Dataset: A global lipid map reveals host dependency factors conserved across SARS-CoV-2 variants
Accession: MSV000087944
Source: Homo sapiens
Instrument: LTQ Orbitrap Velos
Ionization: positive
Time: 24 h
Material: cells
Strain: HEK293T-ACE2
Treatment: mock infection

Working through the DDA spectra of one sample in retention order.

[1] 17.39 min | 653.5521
653.554   100 <C43H73O4+ precursor>; 95.086   88 <C7H11+>; 109.102   53 <C8H13+>; 91.055   53 <C7H7+>; 119.086   47 <C9H11+>; 93.070   46 <C7H9+>; 131.086   44 <C10H11+>; 105.070   37 <C8H9+>; 97.102   35 <C7H13+>; 367.322   35 <C23H43O3+>
Result: Ion formula C43H73O4+; adduct and structure open. Likely class: Glycerolipids.

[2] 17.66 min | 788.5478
184.074   100 <C5H15NO4P+>; 647.506   30 <C36H72O7P+>; 603.537   22 <C39H71O4+>; 95.086   5 <C7H11+>
Result: C42H79NO10P+; most likely C42H78NO10P as [M+H]+. No structure assigned. Likely class: Glycerophospholipids.

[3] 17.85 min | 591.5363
591.537   100 <C38H71O4+ precursor>; 95.086   39 <C7H11+>; 109.102   29 <C8H13+>; 97.102   24 <C7H13+>; 123.117   16 <C9H15+>; 135.117   10 <C10H15+>; 111.117   10 <C8H15+>; 121.102   10 <C9H13+>; 265.254   9 <C18H33O+>; 137.133   8 <C10H17+>
Result: C38H71O4+; most likely C38H72O5 as [M+H-H2O]+. No structure assigned. Likely class: Glycerolipids.

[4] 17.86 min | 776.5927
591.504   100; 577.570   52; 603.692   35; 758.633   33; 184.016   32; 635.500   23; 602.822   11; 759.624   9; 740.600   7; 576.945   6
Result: No confident match or formula.

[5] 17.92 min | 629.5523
629.552   100 <C41H73O4+ precursor>; 95.086   68 <C7H11+>; 339.291   62 <C21H39O3+>; 109.102   46 <C8H13+>; 121.102   29 <C9H13+>; 135.117   28 <C10H15+>; 97.102   27 <C7H13+>; 123.117   21 <C9H15+>; 265.254   21 <C18H33O+>; 107.086   16 <C8H11+>
Result: Best ion formula, uncertain: C41H73O4+.

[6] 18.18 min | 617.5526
617.552   100 <C40H73O4+ precursor>; 95.086   64 <C7H11+>; 97.102   45 <C7H13+>; 109.102   44 <C8H13+>; 121.102   40 <C9H13+>; 135.117   39 <C10H15+>; 265.254   23 <C18H33O+>; 111.117   21 <C8H15+>; 123.117   21 <C9H15+>; 149.133   20 <C11H17+>
Result: Ion formula C40H73O4+; adduct and structure open. Likely class: Glycerolipids.

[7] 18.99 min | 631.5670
631.568   100 <C41H75O4+ precursor>; 95.086   66 <C7H11+>; 97.102   47 <C7H13+>; 109.102   44 <C8H13+>; 135.117   35 <C10H15+>; 121.102   34 <C9H13+>; 265.254   26 <C18H33O+>; 111.117   24 <C8H15+>; 293.285   23 <C20H37O+>; 123.117   22 <C9H15+>
Result: Best ion formula, uncertain: C41H75O4+.

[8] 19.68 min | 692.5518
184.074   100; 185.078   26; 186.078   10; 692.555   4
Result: No annotation.

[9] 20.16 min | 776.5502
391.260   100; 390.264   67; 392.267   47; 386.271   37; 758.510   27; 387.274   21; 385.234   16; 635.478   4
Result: Unassigned.

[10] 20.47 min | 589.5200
589.521   100 <C38H69O4+ precursor>; 95.086   42 <C7H11+>; 135.117   31 <C10H15+>; 121.102   30 <C9H13+>; 97.102   28 <C7H13+>; 109.102   26 <C8H13+>; 265.254   19 <C18H33O+>; 251.238   19 <C17H31O+>; 111.117   17 <C8H15+>; 149.133   16 <C11H17+>
Result: C38H69O4+; most likely C38H70O5 as [M+H-H2O]+. No structure assigned. Likely class: Glycerolipids.

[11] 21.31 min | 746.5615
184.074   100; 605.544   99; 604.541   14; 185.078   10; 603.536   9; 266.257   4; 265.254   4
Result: Unknown.

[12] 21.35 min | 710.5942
264.270   100 <C18H34N+>; 252.270   12 <C17H34N+>; 282.280   12 <C18H36NO+>
Result: C42H80NO7+; most likely C42H81NO8 as [M+H-H2O]+. No structure assigned. Likely class: Sphingolipids.

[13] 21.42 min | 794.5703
184.074   100 <C5H15NO4P+>; 653.553   21 <C43H73O4+>; 264.270   14 <C18H34N+>
Result: Ion formula C45H81NO8P+; adduct and structure open. Likely class: Glycerophospholipids.

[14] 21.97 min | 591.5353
591.537   100 <C38H71O4+ precursor>; 95.086   35 <C7H11+>; 109.102   25 <C8H13+>; 97.102   19 <C7H13+>; 135.117   15 <C10H15+>; 265.254   14 <C18H33O+>; 123.117   14 <C9H15+>; 121.102   13 <C9H13+>; 111.117   13 <C8H15+>; 253.254   10 <C17H33O+>
Result: C38H71O4+; most likely C38H72O5 as [M+H-H2O]+. No structure assigned. Likely class: Glycerolipids.

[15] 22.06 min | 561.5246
279.269   100 <C19H35O+>; 95.086   53 <C7H11+>; 121.102   41 <C9H13+>; 109.102   34 <C8H13+>; 135.117   33 <C10H15+>; 97.101   31 <C7H13+>; 97.065   29 <C6H9O+>; 93.070   25 <C7H9+>; 107.086   22 <C8H11+>; 561.528   21 <C37H69O3+ precursor>
Result: C37H69O3+; most likely C37H68O3 as [M+H]+. No structure assigned.

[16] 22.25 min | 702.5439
339.291   100 <C21H39O3+>; 311.260   35 <C19H35O3+>; 364.263   13; 266.285   8 <C18H36N+>; 313.275   5 <C19H37O3+>; 392.294   5 <C20H43NO4P+>; 95.086   5 <C7H11+>; 121.102   5 <C9H13+>; 135.117   4 <C10H15+>; 97.102   4 <C7H13+>
Result: C39H77NO7P+; most likely C39H76NO7P as [M+H]+. No structure assigned. Likely class: Glycerophospholipids.

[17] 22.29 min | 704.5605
563.542   100 <C37H71O3+>; 312.263   20; 340.294   15; 311.259   14 <C19H35O3+>; 313.266   12; 341.297   11; 308.297   9 <C20H38NO+>; 339.290   9 <C21H39O3+>; 97.101   8 <C7H13+>; 99.117   6 <C7H15+>
Result: Ion formula C39H79NO7P+; adduct and structure open. Likely class: Glycerophospholipids.

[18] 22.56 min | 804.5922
184.074   100 <C5H15NO4P+>; 413.307   29; 185.078   23; 186.079   9; 392.294   8; 294.317   8 <C20H40N+>
Result: Ion formula C47H83NO7P+; adduct and structure open. Likely class: Glycerophospholipids.

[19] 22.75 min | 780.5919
391.323   100 <C25H43O3+>; 417.338   65 <C27H45O3+>; 390.278   17; 364.262   11 <C18H39NO4P+>; 95.086   9 <C7H11+>; 292.301   8 <C20H38N+>; 266.286   8 <C18H36N+>; 109.102   6 <C8H13+>; 121.102   5 <C9H13+>; 93.070   4 <C7H9+>
Result: C45H83NO7P+; most likely C45H82NO7P as [M+H]+. No structure assigned. Likely class: Glycerophospholipids.

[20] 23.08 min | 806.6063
415.323   100 <C27H43O3+>; 392.294   20; 294.317   14 <C20H40N+>; 95.086   7 <C7H11+>; 93.070   5 <C7H9+>; 121.102   5 <C9H13+>; 107.086   4 <C8H11+>
Result: Ion formula C47H85NO7P+; adduct and structure open. Likely class: Glycerophospholipids.

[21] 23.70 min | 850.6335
184.074   100 <C5H15NO4P+>; 709.615   79 <C47H81O4+>; 423.385   54 <C27H51O3+>; 349.348   12 <C24H45O+>; 203.180   11 <C15H23+>; 95.086   11 <C7H11+>; 330.281   9 <C22H36NO+>; 119.086   7 <C9H11+>; 97.101   6 <C7H13+>; 91.055   6 <C7H7+>
Result: Ion formula C49H89NO8P+; adduct and structure open. Likely class: Glycerophospholipids.

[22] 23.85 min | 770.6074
393.338   100 <C25H45O3+>; 379.322   57 <C24H43O3+>; 378.278   14; 381.338   11 <C24H45O3+>; 280.301   9 <C19H38N+>; 392.294   8; 95.086   8 <C7H11+>; 407.353   8 <C26H47O3+>; 184.074   8 <C5H15NO4P+>; 109.101   6 <C8H13+>
Result: C44H85NO7P+; most likely C44H84NO7P as [M+H]+. No structure assigned. Likely class: Glycerophospholipids.

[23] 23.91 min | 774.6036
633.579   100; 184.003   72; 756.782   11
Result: [M+H]+ of PE 38:1, C43H84NO8P (rule-based lipid annotation).

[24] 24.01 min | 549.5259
97.102   100 <C7H13+>; 95.086   58 <C7H11+>; 111.117   47 <C8H15+>; 109.102   43 <C8H13+>; 121.102   32 <C9H13+>; 135.117   31 <C10H15+>; 123.117   30 <C9H15+>; 149.133   19 <C11H17+>; 137.133   17 <C10H17+>; 125.133   14 <C9H17+>
Result: Best ion formula, uncertain: C36H69O3+.

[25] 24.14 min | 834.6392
361.275   100 <C23H37O3+>; 474.372   39 <C26H53NO4P+>; 184.074   38 <C5H15NO4P+>; 376.395   23 <C26H50N+>; 203.180   19 <C15H23+>; 119.086   15 <C9H11+>; 129.055   12 <C6H9O3+>; 95.086   11 <C7H11+>; 91.054   11 <C7H7+>; 105.070   9 <C8H9+>
Result: Ion formula C49H89NO7P+; adduct and structure open. Likely class: Glycerophospholipids.

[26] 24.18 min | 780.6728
264.270   100 <C18H34N+>; 250.254   13 <C17H32N+>; 252.270   13 <C17H34N+>; 282.281   11 <C18H36NO+>; 602.627   5 <C41H80NO+>; 278.286   5 <C19H36N+>
Result: Ion formula C47H90NO7+; adduct and structure open. Likely class: Sphingolipids.

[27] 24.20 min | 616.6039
250.254   100 <C17H32N+>; 264.269   91 <C18H34N+>; 268.264   20 <C17H34NO+>; 282.280   17 <C18H36NO+>; 238.254   11 <C16H32N+>; 252.269   11 <C17H34N+>
Result: Fragments are those of a ceramide. Mass fits Cer 41:2;O2, C41H79NO3, as [M+H-H2O]+.

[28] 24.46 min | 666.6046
422.401   100 <C27H52NO2+>; 648.630   90; 280.264   72 <C18H34NO+>; 316.285   58 <C18H38NO3+>; 497.274   54; 498.278   50; 368.390   44 <C24H50NO+>; 312.299   43; 554.339   42; 311.294   38 <C20H39O2+>
Result: Ion formula C41H80NO5+; adduct and structure open.

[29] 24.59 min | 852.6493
711.631   100 <C47H83O4+>; 425.401   88 <C27H53O3+>; 95.086   14 <C7H11+>; 203.180   13 <C15H23+>; 184.074   12 <C5H15NO4P+>; 119.086   10 <C9H11+>; 330.280   9 <C22H36NO+>; 109.102   9 <C8H13+>; 91.055   8 <C7H7+>; 479.412   7 <C30H55O4+>
Result: Ion formula C49H91NO8P+; adduct and structure open. Likely class: Glycerophospholipids.

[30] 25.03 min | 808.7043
264.270   100 <C18H34N+>; 278.285   35 <C19H36N+>; 282.280   11 <C18H36NO+>; 252.270   11 <C17H34N+>; 630.657   6 <C43H84NO+>; 266.285   5 <C18H36N+>; 646.652   4 <C43H84NO2+>
Result: C49H94NO7+; most likely C49H95NO8 as [M+H-H2O]+. No structure assigned.
